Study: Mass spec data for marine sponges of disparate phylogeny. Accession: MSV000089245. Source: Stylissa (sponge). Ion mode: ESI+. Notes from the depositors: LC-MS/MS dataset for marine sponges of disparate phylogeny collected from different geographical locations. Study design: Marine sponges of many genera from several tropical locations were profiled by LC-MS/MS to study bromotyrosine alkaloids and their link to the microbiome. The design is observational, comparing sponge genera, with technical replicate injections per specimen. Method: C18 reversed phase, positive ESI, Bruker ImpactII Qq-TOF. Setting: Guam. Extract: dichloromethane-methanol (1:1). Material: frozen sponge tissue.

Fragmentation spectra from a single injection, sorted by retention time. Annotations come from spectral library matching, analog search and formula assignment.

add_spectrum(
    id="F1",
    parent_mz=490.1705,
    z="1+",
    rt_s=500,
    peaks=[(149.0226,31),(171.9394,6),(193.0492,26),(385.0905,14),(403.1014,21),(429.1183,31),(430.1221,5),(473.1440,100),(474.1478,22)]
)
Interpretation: Ion C24H28NO10+, likely [M+NH4]+ of C24H24O10; structure open.
Ranked candidates for C24H24O10 [M+NH4]+: O=C1OCCOCCOC(=O)c2ccc(cc2)C(=O)OCCOCCOC(=O)c2ccc1cc2 22%; O=C1OCCOCCOC(=O)c2cccc(c2)C(=O)OCCOCCOC(=O)c2cccc1c2 13%; O=C1OCCOCCOC(=O)c2ccccc2C(=O)OCCOCCOC(=O)c2ccccc21 5%; something else 60%
Peak assignments: 149.0226 C8H5O3+; 193.0492 C10H9O4+; 385.0905 C20H17O8+; 403.1014 C20H19O9+; 429.1183 C22H21O9+; 473.1440 C24H25O10+

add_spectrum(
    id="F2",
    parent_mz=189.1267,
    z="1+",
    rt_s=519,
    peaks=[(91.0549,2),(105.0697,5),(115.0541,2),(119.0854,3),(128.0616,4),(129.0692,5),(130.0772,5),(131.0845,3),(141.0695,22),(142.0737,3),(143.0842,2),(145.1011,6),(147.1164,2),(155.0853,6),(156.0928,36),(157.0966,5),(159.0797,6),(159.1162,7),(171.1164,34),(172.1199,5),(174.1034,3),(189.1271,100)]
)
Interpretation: Ion formula C13H17O+; adduct and structure open.
Peak assignments: 91.0549 C7H7+; 105.0697 C8H9+; 115.0541 C9H7+; 119.0854 C9H11+; 128.0616 C10H8+•; 129.0692 C10H9+; 130.0772 C10H10+•; 131.0845 C10H11+; 141.0695 C11H9+; 143.0842 C11H11+; 145.1011 C11H13+; 147.1164 C11H15+; 155.0853 C12H11+; 156.0928 C12H12+•; 159.0797 C11H11O+; 159.1162 C12H15+; 171.1164 C13H15+; 189.1271 C13H17O+ precursor

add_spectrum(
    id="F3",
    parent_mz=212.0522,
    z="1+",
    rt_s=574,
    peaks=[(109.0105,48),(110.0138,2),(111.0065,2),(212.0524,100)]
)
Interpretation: Ion formula C13H10NS+; adduct and structure open.
Peak assignments: 109.0105 C6H5S+; 212.0524 C13H10NS+ precursor

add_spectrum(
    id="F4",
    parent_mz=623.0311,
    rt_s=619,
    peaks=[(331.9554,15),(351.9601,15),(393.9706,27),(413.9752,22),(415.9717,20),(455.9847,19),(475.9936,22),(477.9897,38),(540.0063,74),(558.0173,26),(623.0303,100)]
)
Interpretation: Unknown.

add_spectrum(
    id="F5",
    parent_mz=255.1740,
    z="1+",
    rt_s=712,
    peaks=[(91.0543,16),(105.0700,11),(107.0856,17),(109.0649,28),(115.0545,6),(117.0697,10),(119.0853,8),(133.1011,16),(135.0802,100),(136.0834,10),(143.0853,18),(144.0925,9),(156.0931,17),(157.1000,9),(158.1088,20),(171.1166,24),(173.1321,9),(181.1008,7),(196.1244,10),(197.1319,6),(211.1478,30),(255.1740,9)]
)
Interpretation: Ion formula C18H23O+; adduct and structure open.
Peak assignments: 91.0543 C7H7+; 105.0700 C8H9+; 107.0856 C8H11+; 109.0649 C7H9O+; 115.0545 C9H7+; 117.0697 C9H9+; 119.0853 C9H11+; 133.1011 C10H13+; 135.0802 C9H11O+; 143.0853 C11H11+; 156.0931 C12H12+•; 157.1000 C12H13+; 158.1088 C12H14+•; 171.1166 C13H15+; 173.1321 C13H17+; 181.1008 C14H13+; 197.1319 C15H17+; 211.1478 C16H19+; 255.1740 C18H23O+ precursor

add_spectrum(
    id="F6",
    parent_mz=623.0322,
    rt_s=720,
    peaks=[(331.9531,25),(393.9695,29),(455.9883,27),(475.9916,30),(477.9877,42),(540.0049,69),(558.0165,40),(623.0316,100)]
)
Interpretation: No annotation.

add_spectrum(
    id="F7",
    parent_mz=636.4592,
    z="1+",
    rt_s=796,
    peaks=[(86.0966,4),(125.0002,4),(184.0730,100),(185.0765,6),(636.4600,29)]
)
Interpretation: [M+H]+ of PC 25:0, C33H66NO8P.
Peak assignments: 125.0002 C2H6O4P+; 184.0730 C5H15NO4P+; 636.4600 C33H67NO8P+ precursor

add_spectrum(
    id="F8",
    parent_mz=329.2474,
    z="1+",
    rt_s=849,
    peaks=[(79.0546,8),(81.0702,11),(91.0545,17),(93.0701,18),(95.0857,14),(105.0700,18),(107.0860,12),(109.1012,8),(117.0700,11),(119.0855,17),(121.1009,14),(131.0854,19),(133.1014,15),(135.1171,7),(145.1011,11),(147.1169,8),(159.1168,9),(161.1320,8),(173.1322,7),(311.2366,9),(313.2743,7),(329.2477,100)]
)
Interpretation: Ion formula C22H33O2+; adduct and structure open.
Peak assignments: 79.0546 C6H7+; 81.0702 C6H9+; 91.0545 C7H7+; 93.0701 C7H9+; 95.0857 C7H11+; 105.0700 C8H9+; 107.0860 C8H11+; 109.1012 C8H13+; 117.0700 C9H9+; 119.0855 C9H11+; 121.1009 C9H13+; 131.0854 C10H11+; 133.1014 C10H13+; 135.1171 C10H15+; 145.1011 C11H13+; 147.1169 C11H15+; 159.1168 C12H15+; 161.1320 C12H17+; 173.1322 C13H17+; 311.2366 C22H31O+; 329.2477 C22H33O2+ precursor

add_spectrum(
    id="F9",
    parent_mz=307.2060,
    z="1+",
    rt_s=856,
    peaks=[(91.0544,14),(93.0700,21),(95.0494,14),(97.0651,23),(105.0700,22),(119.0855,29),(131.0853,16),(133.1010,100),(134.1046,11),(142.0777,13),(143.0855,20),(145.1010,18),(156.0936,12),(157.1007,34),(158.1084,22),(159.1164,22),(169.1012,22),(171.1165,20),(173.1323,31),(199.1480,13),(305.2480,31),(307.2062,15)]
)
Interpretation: Ion formula C22H27O+; adduct and structure open.
Peak assignments: 91.0544 C7H7+; 93.0700 C7H9+; 95.0494 C6H7O+; 97.0651 C6H9O+; 105.0700 C8H9+; 119.0855 C9H11+; 131.0853 C10H11+; 133.1010 C10H13+; 142.0777 C11H10+•; 143.0855 C11H11+; 145.1010 C11H13+; 156.0936 C12H12+•; 157.1007 C12H13+; 158.1084 C12H14+•; 159.1164 C12H15+; 169.1012 C13H13+; 171.1165 C13H15+; 173.1323 C13H17+; 199.1480 C15H19+; 307.2062 C22H27O+ precursor

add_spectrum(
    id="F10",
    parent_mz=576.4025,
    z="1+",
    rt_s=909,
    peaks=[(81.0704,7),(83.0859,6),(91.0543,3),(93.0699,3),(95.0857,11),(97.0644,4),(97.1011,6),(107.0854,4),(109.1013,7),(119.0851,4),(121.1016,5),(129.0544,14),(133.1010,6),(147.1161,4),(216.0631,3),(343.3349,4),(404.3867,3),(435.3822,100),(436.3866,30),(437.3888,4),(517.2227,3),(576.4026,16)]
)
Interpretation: Ion formula C30H59NO7P+; adduct and structure open.
Peak assignments: 81.0704 C6H9+; 83.0859 C6H11+; 95.0857 C7H11+; 97.0644 C6H9O+; 97.1011 C7H13+; 109.1013 C8H13+; 119.0851 C9H11+; 121.1016 C9H13+; 129.0544 C6H9O3+; 133.1010 C10H13+; 343.3349 C25H43+; 435.3822 C28H51O3+; 576.4026 C30H59NO7P+ precursor

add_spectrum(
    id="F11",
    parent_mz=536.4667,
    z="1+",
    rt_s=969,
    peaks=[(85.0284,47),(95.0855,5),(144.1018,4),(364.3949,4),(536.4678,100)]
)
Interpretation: Ion formula C33H62NO4+; adduct and structure open.
Peak assignments: 85.0284 C4H5O2+; 95.0855 C7H11+; 144.1018 C7H14NO2+; 364.3949 C25H50N+; 536.4678 C33H62NO4+ precursor

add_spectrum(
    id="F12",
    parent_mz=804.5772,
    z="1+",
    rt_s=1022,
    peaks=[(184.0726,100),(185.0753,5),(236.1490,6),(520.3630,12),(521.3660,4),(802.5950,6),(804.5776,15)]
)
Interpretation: Lipid: DGTS 40:10 (C50H77NO7, [M+H]+). Sum composition; the individual chains are not resolved.
Peak assignments: 236.1490 C10H22NO5+; 520.3630 C30H50NO6+; 804.5776 C50H78NO7+ precursor

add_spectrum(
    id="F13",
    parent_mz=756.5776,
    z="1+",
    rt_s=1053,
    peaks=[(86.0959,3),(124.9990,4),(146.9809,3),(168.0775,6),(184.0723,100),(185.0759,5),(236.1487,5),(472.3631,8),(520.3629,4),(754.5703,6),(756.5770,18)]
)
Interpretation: [M+H]+ of DGTS 36:6, C46H77NO7 (rule-based lipid annotation).
Peak assignments: 236.1487 C10H22NO5+; 472.3631 C26H50NO6+; 520.3629 C30H50NO6+

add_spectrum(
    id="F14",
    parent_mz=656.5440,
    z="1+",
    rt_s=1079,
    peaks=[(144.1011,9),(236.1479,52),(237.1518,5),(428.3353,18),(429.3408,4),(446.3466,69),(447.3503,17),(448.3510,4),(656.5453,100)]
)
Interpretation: Fragments are those of a DGTS or DGTA betaine lipid. Mass fits DGTS 28:0, C38H73NO7, as [M+H]+.
Peak assignments: 144.1011 C7H14NO2+; 236.1479 C10H22NO5+; 428.3353 C24H46NO5+; 446.3466 C24H48NO6+; 656.5453 C38H74NO7+ precursor

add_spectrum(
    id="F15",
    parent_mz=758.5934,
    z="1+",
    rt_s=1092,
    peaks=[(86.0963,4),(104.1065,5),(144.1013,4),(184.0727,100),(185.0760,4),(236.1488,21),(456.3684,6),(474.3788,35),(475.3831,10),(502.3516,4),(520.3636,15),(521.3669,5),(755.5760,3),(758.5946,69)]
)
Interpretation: DGTS or DGTA betaine lipid; DGTS 36:5; C46H79NO7; [M+H]+. Only the total of carbons and double bonds is known.
Peak assignments: 144.1013 C7H14NO2+; 236.1488 C10H22NO5+; 456.3684 C26H50NO5+; 474.3788 C26H52NO6+; 520.3636 C30H50NO6+; 758.5946 C46H80NO7+ precursor

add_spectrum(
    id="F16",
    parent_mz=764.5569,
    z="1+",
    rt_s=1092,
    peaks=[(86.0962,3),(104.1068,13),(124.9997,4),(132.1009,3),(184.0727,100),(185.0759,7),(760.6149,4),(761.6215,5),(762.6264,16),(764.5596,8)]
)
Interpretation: Level 3: PC O-36:6 | C44H78NO7P | [M+H]+.
Peak assignments: 104.1068 C5H14NO+; 184.0727 C5H15NO4P+; 764.5596 C44H79NO7P+ precursor

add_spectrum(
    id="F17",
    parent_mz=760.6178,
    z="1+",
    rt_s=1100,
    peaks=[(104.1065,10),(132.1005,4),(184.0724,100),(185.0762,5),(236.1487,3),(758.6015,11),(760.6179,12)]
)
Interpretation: [M+H]+ of PC O-35:1, C43H86NO7P (rule-based lipid annotation).
Peak assignments: 104.1065 C5H14NO+; 184.0724 C5H15NO4P+; 760.6179 C43H87NO7P+ precursor

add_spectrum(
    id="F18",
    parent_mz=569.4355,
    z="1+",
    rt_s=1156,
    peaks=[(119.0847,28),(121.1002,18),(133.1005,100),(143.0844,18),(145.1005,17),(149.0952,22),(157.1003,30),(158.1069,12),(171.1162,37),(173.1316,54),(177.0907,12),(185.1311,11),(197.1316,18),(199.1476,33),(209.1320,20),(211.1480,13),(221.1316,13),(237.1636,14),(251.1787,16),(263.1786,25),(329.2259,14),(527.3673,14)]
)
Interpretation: C40H56O2, [M+H]+: Zeaxanthin or an isomer (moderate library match). C1(C=CC(C)=CC=CC(C)=CC=CC=C(C)C=CC=C(C)C=CC2=C(C)CC(O)CC2(C)C)=C(C)CC(O)CC1(C)C.
Peak assignments: 119.0847 C9H11+; 121.1002 C9H13+; 133.1005 C10H13+; 143.0844 C11H11+; 145.1005 C11H13+; 157.1003 C12H13+; 171.1162 C13H15+; 173.1316 C13H17+; 185.1311 C14H17+; 197.1316 C15H17+; 199.1476 C15H19+; 209.1320 C16H17+; 211.1480 C16H19+; 221.1316 C17H17+; 237.1636 C18H21+

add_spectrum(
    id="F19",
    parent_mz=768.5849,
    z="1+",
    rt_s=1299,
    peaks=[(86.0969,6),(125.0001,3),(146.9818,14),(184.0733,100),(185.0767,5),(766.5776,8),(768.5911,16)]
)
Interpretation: Ion formula C44H83NO7P+; adduct and structure open.
Peak assignments: 86.0969 C5H12N+; 184.0733 C5H15NO4P+; 768.5911 C44H83NO7P+ precursor

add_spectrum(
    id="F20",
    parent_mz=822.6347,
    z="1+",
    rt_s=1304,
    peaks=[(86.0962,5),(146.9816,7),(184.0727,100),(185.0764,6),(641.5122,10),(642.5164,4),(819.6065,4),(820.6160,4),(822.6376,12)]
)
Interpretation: Ion C48H89NO7P+, likely [M+H]+ of C48H88NO7P; structure open. Likely class: Glycerophospholipids.
Peak assignments: 86.0962 C5H12N+; 184.0727 C5H15NO4P+; 822.6376 C48H89NO7P+ precursor

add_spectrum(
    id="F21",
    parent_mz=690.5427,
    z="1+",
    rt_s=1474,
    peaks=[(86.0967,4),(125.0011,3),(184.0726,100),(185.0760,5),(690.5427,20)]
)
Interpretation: Ion formula C38H77NO7P+; adduct and structure open.
Peak assignments: 184.0726 C5H15NO4P+; 690.5427 C38H77NO7P+ precursor
